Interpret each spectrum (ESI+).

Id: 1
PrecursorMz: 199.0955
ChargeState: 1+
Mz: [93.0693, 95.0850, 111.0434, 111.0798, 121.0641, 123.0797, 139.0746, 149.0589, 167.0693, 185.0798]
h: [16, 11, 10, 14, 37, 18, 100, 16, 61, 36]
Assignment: The ion is C10H15O4+. Eluted at 291 s.
Peak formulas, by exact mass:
  93.0693 = C7H9+
  95.0850 = C7H11+
  111.0434 = C6H7O2+ (loss of C4H8O2)
  111.0798 = C7H11O+ (loss of C3H4O3)
  121.0641 = C8H9O+ (loss of C2H6O3)
  123.0797 = C8H11O+ (loss of C2H4O3)
  139.0746 = C8H11O2+ (loss of C2H4O2)
  149.0589 = C9H9O2+ (loss of CH6O2)
  167.0693 = C9H11O3+ (loss of CH4O)
  185.0798 = C9H13O4+ (loss of CH2)

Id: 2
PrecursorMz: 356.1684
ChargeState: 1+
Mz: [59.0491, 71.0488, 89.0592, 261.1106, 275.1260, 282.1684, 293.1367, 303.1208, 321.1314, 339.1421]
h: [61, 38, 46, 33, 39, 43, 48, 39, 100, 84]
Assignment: The ion is C17H26NO7+. Eluted at 291 s.
Peak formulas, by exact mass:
  59.0491 = C3H7O+
  71.0488 = C4H7O+
  89.0592 = C4H9O2+
  261.1106 = C15H17O4+ (loss of C2H9NO3)
  275.1260 = C16H19O4+ (loss of CH7NO3)
  282.1684 = C15H24NO4+ (loss of C2H2O3)
  293.1367 = C16H21O5+ (loss of CH5NO2)
  303.1208 = C17H19O5+ (loss of 2 H2O + NH3)
  321.1314 = C17H21O6+ (loss of H2O + NH3)
  339.1421 = C17H23O7+ (loss of NH3)

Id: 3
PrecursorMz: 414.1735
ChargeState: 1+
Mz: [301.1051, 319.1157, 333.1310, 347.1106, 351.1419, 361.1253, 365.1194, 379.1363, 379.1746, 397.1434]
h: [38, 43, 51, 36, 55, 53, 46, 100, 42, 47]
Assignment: Ion C19H28NO9+, likely [M+NH4]+ of C19H24O9; structure open. Eluted at 291 s.
Peak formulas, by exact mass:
  301.1051 = C17H17O5+
  319.1157 = C17H19O6+ (loss of C2H9NO3)
  333.1310 = C18H21O6+ (loss of CH7NO3)
  347.1106 = C18H19O7+ (loss of CH9NO2)
  351.1419 = C18H23O7+ (loss of CH5NO2)
  361.1253 = C19H21O7+ (loss of 2 H2O + NH3)
  379.1363 = C19H23O8+ (loss of H2O + NH3)

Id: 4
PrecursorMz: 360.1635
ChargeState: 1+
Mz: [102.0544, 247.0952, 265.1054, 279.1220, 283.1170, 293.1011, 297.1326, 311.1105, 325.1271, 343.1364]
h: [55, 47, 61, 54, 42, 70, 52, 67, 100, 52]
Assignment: The ion is C16H26NO8+. Eluted at 291 s.
Peak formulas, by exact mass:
  247.0952 = C14H15O4+
  265.1054 = C14H17O5+ (loss of C2H9NO3)
  279.1220 = C15H19O5+ (loss of CH7NO3)
  283.1170 = C14H19O6+ (loss of C2H7NO2)
  293.1011 = C15H17O6+ (loss of CH9NO2)
  297.1326 = C15H21O6+ (loss of CH5NO2)
  311.1105 = C15H19O7+ (loss of CH7NO)
  325.1271 = C16H21O7+ (loss of H2O + NH3)
  343.1364 = C16H23O8+ (loss of NH3)

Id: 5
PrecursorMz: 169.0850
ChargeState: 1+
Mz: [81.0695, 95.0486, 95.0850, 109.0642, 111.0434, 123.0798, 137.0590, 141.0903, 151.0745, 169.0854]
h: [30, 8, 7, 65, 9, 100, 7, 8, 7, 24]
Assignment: Level 3: related to the [M+H-H2O]+ ion of Vanylglycol, COc1cc(C(O)CO)ccc1O, with +H2 (+2.0157 Da). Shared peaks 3, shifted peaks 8. That gives C9H13O3+. The formula is firmer than the structure. Eluted at 292 s.
Peak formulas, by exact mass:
  81.0695 = C6H9+ (loss of C3H4O3)
  95.0486 = C6H7O+ (loss of C3H6O2)
  109.0642 = C7H9O+ (loss of C2H4O2)
  111.0434 = C6H7O2+ (loss of C3H6O)
  123.0798 = C8H11O+ (loss of CH2O2)
  137.0590 = C8H9O2+ (loss of CH4O)
  151.0745 = C9H11O2+ (loss of H2O)
  169.0854 = C9H13O3+ precursor

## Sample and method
Listed for the study as a whole: environmental samples, Synechococcus
Instrument: Q Exactive Plus
Preparation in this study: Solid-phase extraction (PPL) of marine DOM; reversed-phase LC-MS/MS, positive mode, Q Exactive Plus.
Method: positive mode MS2, Q Exactive Plus
Material: marine dissolved organic matter
Dataset: DOM Inter-Laboratory-LCMS-2021-Lab030
Tags: DOM, Interlab study
